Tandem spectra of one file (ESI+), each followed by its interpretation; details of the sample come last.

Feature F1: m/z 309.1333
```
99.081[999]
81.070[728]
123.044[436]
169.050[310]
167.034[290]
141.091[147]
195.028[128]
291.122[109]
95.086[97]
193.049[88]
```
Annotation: No annotation. It comes off at 152 s.

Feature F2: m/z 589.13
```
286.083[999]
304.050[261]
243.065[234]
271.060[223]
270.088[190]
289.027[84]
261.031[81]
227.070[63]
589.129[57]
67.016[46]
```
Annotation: Unknown. It comes off at 198 s.

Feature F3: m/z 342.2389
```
70.066[999] <C4H8N+>
229.155[702] <C11H21N2O3+ (loss of C6H11NO)>
342.239[593] <precursor>
86.097[232] <C5H12N+>
211.144[140] <C11H19N2O2+ (loss of C6H13NO2)>
183.149[135] <C10H19N2O+ (loss of C7H13NO3)>
116.071[51]
```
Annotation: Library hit: diprotin A; C17H31N3O4; [M+H]+; CCC(C)C(N)C(=O)N1CCCC1C(=O)NC(C(=O)O)C(C)CC. A positional isomer or stereoisomer could give the same spectrum. (Organic acids and derivatives > Carboxylic acids and derivatives). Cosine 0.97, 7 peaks. It comes off at 131 s.

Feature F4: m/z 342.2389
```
70.066[999] <C4H8N+>
229.155[764] <C11H21N2O3+ (loss of C6H11NO)>
342.239[500] <precursor>
86.097[332] <C5H12N+>
116.071[139] <C5H10NO2+>
211.144[106] <C11H19N2O2+ (loss of C6H13NO2)>
183.149[94] <C10H19N2O+ (loss of C7H13NO3)>
199.180[56]
227.175[54]
```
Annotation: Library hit: diprotin A; C17H31N3O4; [M+H]+; CCC(C)C(N)C(=O)N1CCCC1C(=O)NC(C(=O)O)C(C)CC. Regioisomers cannot be ruled out by MS2. Compound class: Organic acids and derivatives > Carboxylic acids and derivatives. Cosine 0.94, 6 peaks. It comes off at 127 s.

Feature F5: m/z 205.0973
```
188.071[999] <C11H10NO2+ (loss of NH3)>
146.060[501] <C9H8NO+ (loss of C2H5NO)>
118.065[203] <C8H8N+ (loss of C3H5NO2)>
125.003[132]
181.029[132]
144.081[109] <C10H10N+ (loss of CH3NO2)>
163.018[103]
139.018[90]
97.008[90]
152.998[72]
```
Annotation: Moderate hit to Tryptophan, NC(Cc1c[nH]c2ccccc12)C(=O)O; C11H12N2O2 as [M+H]+. The formula is firmer than the structure. Ambiguous: O=C(O)CNCc1c[nH]c2ccccc12 fits too. Belongs to Indoles and derivatives. It comes off at 76 s.

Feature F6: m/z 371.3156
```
147.065[999] <C6H11O4+>
129.055[781] <C6H9O3+>
101.060[535] <C5H9O2+>
111.044[373] <C6H7O2+>
71.086[248] <C5H11+>
55.055[197] <C4H7+>
57.071[196] <C4H9+>
259.191[161] <C14H27O4+ (loss of C8H16)>
83.050[143] <C5H7O+>
```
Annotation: [M+H]+ of Di(2-ethylhexyl) adipate (C22H42O4); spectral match. CCCCC(CC)COC(=O)CCCCC(=O)OCC(CC)CCCC. Compound class: Lipids and lipid-like molecules / Fatty Acyls. It comes off at 195 s.

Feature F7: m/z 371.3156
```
147.065[999] <C6H11O4+>
129.055[735] <C6H9O3+>
101.060[442] <C5H9O2+>
111.045[352] <C6H7O2+>
71.086[225] <C5H11+>
55.055[218] <C4H7+>
57.071[148] <C4H9+>
259.190[132] <C14H27O4+ (loss of C8H16)>
83.050[51] <C5H7O+>
241.180[44] <C14H25O3+ (loss of C8H18O)>
```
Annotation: C22H42O4, seen as [M+H]+. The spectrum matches Di(2-ethylhexyl) adipate, CCCCC(CC)COC(=O)CCCCC(=O)OCC(CC)CCCC (MSI level 2). Compound class: Lipids and lipid-like molecules / Fatty Acyls. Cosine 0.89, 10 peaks. It comes off at 255 s.

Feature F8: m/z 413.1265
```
245.085[999] <C11H17O4S+ (loss of C8H8O4)>
123.081[661] <C8H11O+>
123.044[624] <C7H7O2+>
169.050[551] <C8H9O4+>
95.086[349] <C7H11+>
81.071[341] <C6H9+>
167.034[277] <C8H7O4+>
291.123[194] <C16H19O5+ (loss of C3H6O3S)>
413.121[166]
79.055[115] <C6H7+>
```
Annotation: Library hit: Sumalarin C; C19H24O8S; [M+H]+; CC1CCCC(SCC(O)C(=O)O)CC(=O)c2c(O)cc(O)cc2CC(=O)O1. (Macrolides and analogues). It comes off at 166 s.

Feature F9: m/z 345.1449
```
136.076[999] <C8H10NO+ tyrosine immonium>
345.145[280] <precursor>
91.055[239] <C7H7+ benzyl/tropylium>
119.049[154] <C8H7O+>
182.081[50] <C9H12NO3+ (loss of C9H9NO2)>
```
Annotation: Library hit: Tyr-Tyr; C18H20N2O5; [M+H]+; c1cc(O)ccc1CC(N)C(O)=NC(Cc1ccc(O)cc1)C(=O)O. (Carboxylic acids and derivatives). It comes off at 74 s.

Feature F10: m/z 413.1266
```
245.084[999] <C11H17O4S+ (loss of C8H8O4)>
123.081[656] <C8H11O+>
123.044[603] <C7H7O2+>
169.050[586] <C8H9O4+>
81.071[383] <C6H9+>
95.086[361] <C7H11+>
167.034[276] <C8H7O4+>
291.123[213] <C16H19O5+ (loss of C3H6O3S)>
413.126[152] <precursor>
99.081[128] <C6H11O+>
```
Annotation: [M+H]+ of Sumalarin C (C19H24O8S); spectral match. CC1CCCC(SCC(O)C(=O)O)CC(=O)c2c(O)cc(O)cc2CC(=O)O1. Class: Phenylpropanoids and polyketides / Macrolides and analogues. It comes off at 162 s.

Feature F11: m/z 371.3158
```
147.065[999] <C6H11O4+>
129.055[907] <C6H9O3+>
101.060[567] <C5H9O2+>
111.044[394] <C6H7O2+>
71.086[229] <C5H11+>
83.050[189] <C5H7O+>
55.055[163] <C4H7+>
259.191[155] <C14H27O4+ (loss of C8H16)>
57.071[141] <C4H9+>
241.179[137] <C14H25O3+ (loss of C8H18O)>
```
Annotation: [M+H]+, C22H42O4, CCCCC(CC)COC(=O)CCCCC(=O)OCC(CC)CCCC, Di(2-ethylhexyl) adipate [level 2]. (Lipids and lipid-like molecules > Fatty Acyls). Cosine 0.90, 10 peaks. It comes off at 250 s.

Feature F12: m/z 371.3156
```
147.065[999] <C6H11O4+>
129.055[843] <C6H9O3+>
101.060[527] <C5H9O2+>
111.045[390] <C6H7O2+>
57.071[203] <C4H9+>
55.055[186] <C4H7+>
71.086[179] <C5H11+>
83.050[144] <C5H7O+>
259.190[63]
67.013[46]
```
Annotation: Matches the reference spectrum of Di(2-ethylhexyl) adipate. Formula C22H42O4, ion [M+H]+, structure CCCCC(CC)COC(=O)CCCCC(=O)OCC(CC)CCCC. Compound class: Lipids and lipid-like molecules > Fatty Acyls. It comes off at 259 s.

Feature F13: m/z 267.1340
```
74.061[999] <C3H8NO+ (loss of C10H11NO3)>
166.086[560] <C9H12NO2+ (loss of C4H7NO2)>
120.081[386] <C8H10N+ phenylalanine immonium>
267.133[256] <precursor>
56.050[142] <C3H6N+>
221.128[104] <C12H17N2O2+ (loss of CH2O2)>
249.123[96] <C13H17N2O3+ (loss of H2O)>
84.082[82] <C5H10N+ (loss of C8H9NO4)>
127.095[69]
126.091[61]
```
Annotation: Putatively H-Thr-Phe-OH (C13H18N2O4, [M+H]+): CC(O)C(N)C(=O)NC(Cc1ccccc1)C(=O)O Isomers are not excluded. Belongs to Organic acids and derivatives > Carboxylic acids and derivatives. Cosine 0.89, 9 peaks. It comes off at 76 s.

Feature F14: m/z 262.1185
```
245.092[999] <C13H13N2O3+ (loss of NH3)>
144.081[405] <C10H10N+ (loss of C3H6N2O3)>
159.092[393] <C10H11N2+ tryptophan immonium>
132.081[277] <C9H10N+ (loss of C4H6N2O3)>
170.060[177] <C11H8NO+ (loss of C2H8N2O2)>
203.082[151] <C11H11N2O2+ (loss of C2H5NO)>
130.065[126] <C9H8N+ indolylmethyl (quinolinium)>
91.055[118]
244.118[72]
262.118[50] <precursor>
```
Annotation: Level 2: Trp-gly | C13H15N3O3 | [M+H]+ | NC(Cc1c[nH]c2ccccc12)C(=O)NCC(=O)O. Belongs to Organic acids and derivatives / Carboxylic acids and derivatives. It comes off at 81 s.

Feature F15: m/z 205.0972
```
188.071[999] <C11H10NO2+ (loss of NH3)>
146.060[505] <C9H8NO+ (loss of C2H5NO)>
118.065[227] <C8H8N+ (loss of C3H5NO2)>
144.081[112] <C10H10N+ (loss of CH3NO2)>
159.092[66] <C10H11N2+ (loss of CH2O2)>
132.081[62] <C9H10N+ (loss of C2H3NO2)>
170.060[45] <C11H8NO+ (loss of H2O + NH3)>
```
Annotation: Putatively Tryptophan (C11H12N2O2, [M+H]+): C(c1c[nH]c2ccccc12)C(N)C(=O)O Could also be O=C(O)CNCc1c[nH]c2ccccc12. (Indoles and derivatives). It comes off at 71 s.

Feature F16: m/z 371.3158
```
147.065[999] <C6H11O4+>
129.055[762] <C6H9O3+>
101.060[381] <C5H9O2+>
111.045[334] <C6H7O2+>
57.071[215] <C4H9+>
71.086[197] <C5H11+>
55.055[167] <C4H7+>
83.050[113] <C5H7O+>
259.191[107] <C14H27O4+ (loss of C8H16)>
241.179[93]
```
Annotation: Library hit: Di(2-ethylhexyl) adipate; C22H42O4; [M+H]+; CCCCC(CC)COC(=O)CCCCC(=O)OCC(CC)CCCC. Class: Lipids and lipid-like molecules > Fatty Acyls. It comes off at 210 s.

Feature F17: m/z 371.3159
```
147.065[999] <C6H11O4+>
129.055[732] <C6H9O3+>
101.060[438] <C5H9O2+>
111.044[308] <C6H7O2+>
71.086[192] <C5H11+>
57.071[182] <C4H9+>
259.191[148] <C14H27O4+ (loss of C8H16)>
55.055[128] <C4H7+>
83.050[125] <C5H7O+>
371.314[41] <precursor>
```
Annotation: Level 2: Di(2-ethylhexyl) adipate | C22H42O4 | [M+H]+ | CCCCC(CC)COC(=O)CCCCC(=O)OCC(CC)CCCC. Belongs to Lipids and lipid-like molecules / Fatty Acyls. It comes off at 220 s.

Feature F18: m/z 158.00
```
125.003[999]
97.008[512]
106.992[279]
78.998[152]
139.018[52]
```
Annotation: No annotation. It comes off at 231 s.

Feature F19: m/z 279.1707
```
86.097[999] <C5H12N+ (loss of C10H11NO3)>
120.081[993] <C8H10N+ (loss of C7H13NO3)>
149.023[498] <C8H5O3+ (loss of C7H18N2)>
233.128[269]
279.171[205] <precursor>
205.134[122]
166.086[106] <C9H12NO2+ (loss of C6H11NO)>
95.050[83]
167.034[58]
67.055[55]
```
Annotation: Formula C15H22N2O3, ion [M+H]+. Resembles H-Leu-Phe-OH (CC(C)CC(N)C(=O)NC(Cc1ccccc1)C(=O)O) but not peak for peak; possibly an isomer. Compound class: Organic acids and derivatives > Carboxylic acids and derivatives. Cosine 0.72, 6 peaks. It comes off at 136 s.

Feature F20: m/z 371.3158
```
147.065[999] <C6H11O4+>
129.055[693] <C6H9O3+>
101.060[392] <C5H9O2+>
111.044[342] <C6H7O2+>
55.055[187] <C4H7+>
71.086[170] <C5H11+>
83.050[149] <C5H7O+>
57.071[146] <C4H9+>
259.191[102] <C14H27O4+ (loss of C8H16)>
241.180[57] <C14H25O3+ (loss of C8H18O)>
```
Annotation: C22H42O4, seen as [M+H]+. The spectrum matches Di(2-ethylhexyl) adipate, CCCCC(CC)COC(=O)CCCCC(=O)OCC(CC)CCCC (MSI level 2). Compound class: Lipids and lipid-like molecules / Fatty Acyls. It comes off at 223 s.

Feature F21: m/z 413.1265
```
245.085[999] <C11H17O4S+ (loss of C8H8O4)>
169.050[661] <C8H9O4+>
123.044[648] <C7H7O2+>
123.081[619] <C8H11O+>
81.071[451] <C6H9+>
95.086[382] <C7H11+>
167.034[284] <C8H7O4+>
291.123[212] <C16H19O5+ (loss of C3H6O3S)>
413.128[155] <precursor>
79.055[123] <C6H7+>
```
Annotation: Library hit: Sumalarin C; C19H24O8S; [M+H]+; CC1CCCC(SCC(O)C(=O)O)CC(=O)c2c(O)cc(O)cc2CC(=O)O1. Compound class: Phenylpropanoids and polyketides / Macrolides and analogues. It comes off at 164 s.

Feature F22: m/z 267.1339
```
74.061[999] <C3H8NO+ (loss of C10H11NO3)>
166.086[516] <C9H12NO2+ (loss of C4H7NO2)>
120.081[400] <C8H10N+ phenylalanine immonium>
267.134[249] <precursor>
56.050[149] <C3H6N+>
221.128[103] <C12H17N2O2+ (loss of CH2O2)>
249.123[68] <C13H17N2O3+ (loss of H2O)>
58.066[45] <C3H8N+>
```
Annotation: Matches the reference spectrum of H-Thr-Phe-OH. Formula C13H18N2O4, ion [M+H]+, structure CC(O)C(N)C(=O)NC(Cc1ccccc1)C(=O)O. A positional isomer or stereoisomer could give the same spectrum. Compound class: Organic acids and derivatives > Carboxylic acids and derivatives. It comes off at 72 s.

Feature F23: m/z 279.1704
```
86.097[999] <C5H12N+ (loss of C10H11NO3)>
120.081[844] <C8H10N+ (loss of C7H13NO3)>
279.170[205] <precursor>
166.086[102] <C9H12NO2+ (loss of C6H11NO)>
103.055[48] <C8H7+ (loss of C7H16N2O3)>
```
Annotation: C15H22N2O3, seen as [M+H]+. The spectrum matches H-Leu-Phe-OH, CC(C)CC(N)C(=O)NC(Cc1ccccc1)C(=O)O (MSI level 2). A positional isomer or stereoisomer could give the same spectrum. Class: Organic acids and derivatives / Carboxylic acids and derivatives. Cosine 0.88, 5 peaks. It comes off at 127 s.

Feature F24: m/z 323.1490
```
81.071[999] <C6H9+>
167.034[891] <C8H7O4+ (loss of C9H16O2)>
95.086[680] <C7H11+>
123.081[607] <C8H11O+>
155.107[569] <C9H15O2+ (loss of C8H8O4)>
195.029[568] <C9H7O5+ (loss of C8H16O)>
123.044[458] <C7H7O2+>
169.049[413] <C8H9O4+ (loss of C9H14O2)>
99.081[250] <C6H11O+>
71.050[230] <C4H7O+>
```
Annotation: Level 3: C17H22O6 | [M+H]+ | 13,15-dihydroxy-9-methoxy-5-methyl-4-oxabicyclo[10.4.0]hexadeca-1(12),13,15-triene-3,11-dione or isomer | COC1CCCC(C)OC(=O)Cc2cc(O)cc(O)c2C(=O)C1. Compound class: Phenylpropanoids and polyketides / Macrolides and analogues. It comes off at 176 s.

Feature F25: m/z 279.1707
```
120.081[999] <C8H10N+ (loss of C7H13NO3)>
86.097[924] <C5H12N+ (loss of C10H11NO3)>
279.170[206] <precursor>
149.023[201]
166.086[87] <C9H12NO2+ (loss of C6H11NO)>
206.117[60]
123.117[48]
103.055[43] <C8H7+ (loss of C7H16N2O3)>
```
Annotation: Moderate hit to H-Leu-Phe-OH, CC(C)CC(N)C(=O)NC(Cc1ccccc1)C(=O)O; C15H22N2O3 as [M+H]+. The formula is firmer than the structure. Compound class: Carboxylic acids and derivatives. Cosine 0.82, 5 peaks. It comes off at 132 s.

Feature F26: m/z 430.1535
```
413.127[999] <C19H25O8S+ (loss of NH3)>
245.085[680] <C11H17O4S+ (loss of C8H11NO4)>
123.081[509] <C8H11O+>
169.049[466] <C8H9O4+>
123.044[448] <C7H7O2+>
81.071[445] <C6H9+>
167.034[439] <C8H7O4+>
95.086[382] <C7H11+>
291.123[347] <C16H19O5+ (loss of C3H9NO3S)>
95.049[161] <C6H7O+>
```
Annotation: Level 2: Sumalarin C | C19H24O8S | [M+NH4]+ | CC1CCCC(SCC(O)C(=O)O)CC(=O)c2c(O)cc(O)cc2CC(=O)O1. Belongs to Phenylpropanoids and polyketides > Macrolides and analogues. It comes off at 163 s.

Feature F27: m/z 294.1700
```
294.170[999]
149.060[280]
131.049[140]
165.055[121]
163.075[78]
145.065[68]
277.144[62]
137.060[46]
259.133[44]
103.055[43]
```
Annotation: No confident match or formula. It comes off at 112 s.

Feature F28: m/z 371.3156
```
147.065[999] <C6H11O4+>
129.055[739] <C6H9O3+>
101.060[485] <C5H9O2+>
111.044[371] <C6H7O2+>
71.086[214] <C5H11+>
55.055[190] <C4H7+>
57.071[182] <C4H9+>
83.050[182] <C5H7O+>
259.191[133] <C14H27O4+ (loss of C8H16)>
241.179[96]
```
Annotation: C22H42O4, seen as [M+H]+. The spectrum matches Di(2-ethylhexyl) adipate, CCCCC(CC)COC(=O)CCCCC(=O)OCC(CC)CCCC (MSI level 2). Class: Lipids and lipid-like molecules > Fatty Acyls. It comes off at 257 s.

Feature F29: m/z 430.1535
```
413.127[999] <C19H25O8S+ (loss of NH3)>
245.084[917] <C11H17O4S+ (loss of C8H11NO4)>
123.081[555] <C8H11O+>
167.034[500] <C8H7O4+>
169.050[483] <C8H9O4+>
81.071[455] <C6H9+>
95.086[386] <C7H11+>
123.044[358] <C7H7O2+>
291.123[284] <C16H19O5+ (loss of C3H9NO3S)>
67.055[212] <C5H7+>
```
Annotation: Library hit: Sumalarin C; C19H24O8S; [M+NH4]+; CC1CCCC(SCC(O)C(=O)O)CC(=O)c2c(O)cc(O)cc2CC(=O)O1. Belongs to Phenylpropanoids and polyketides / Macrolides and analogues. It comes off at 161 s.

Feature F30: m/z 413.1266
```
245.084[999] <C11H17O4S+ (loss of C8H8O4)>
123.081[464] <C8H11O+>
169.050[402] <C8H9O4+>
123.044[398] <C7H7O2+>
81.071[356] <C6H9+>
95.086[300] <C7H11+>
167.034[241] <C8H7O4+>
291.122[142] <C16H19O5+ (loss of C3H6O3S)>
413.125[129] <precursor>
67.055[99] <C5H7+>
```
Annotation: [M+H]+, C19H24O8S, CC1CCCC(SCC(O)C(=O)O)CC(=O)c2c(O)cc(O)cc2CC(=O)O1, Sumalarin C [level 2]. (Macrolides and analogues) Possibly an in-source product of F26. It comes off at 160 s.

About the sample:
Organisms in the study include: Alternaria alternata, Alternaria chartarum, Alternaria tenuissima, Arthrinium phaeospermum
Mass spectrometer: Q Exactive Plus
Preparation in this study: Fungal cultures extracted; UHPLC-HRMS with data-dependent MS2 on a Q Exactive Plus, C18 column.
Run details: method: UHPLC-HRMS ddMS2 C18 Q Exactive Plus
Dataset: environmental fungi dataset 01
Accession: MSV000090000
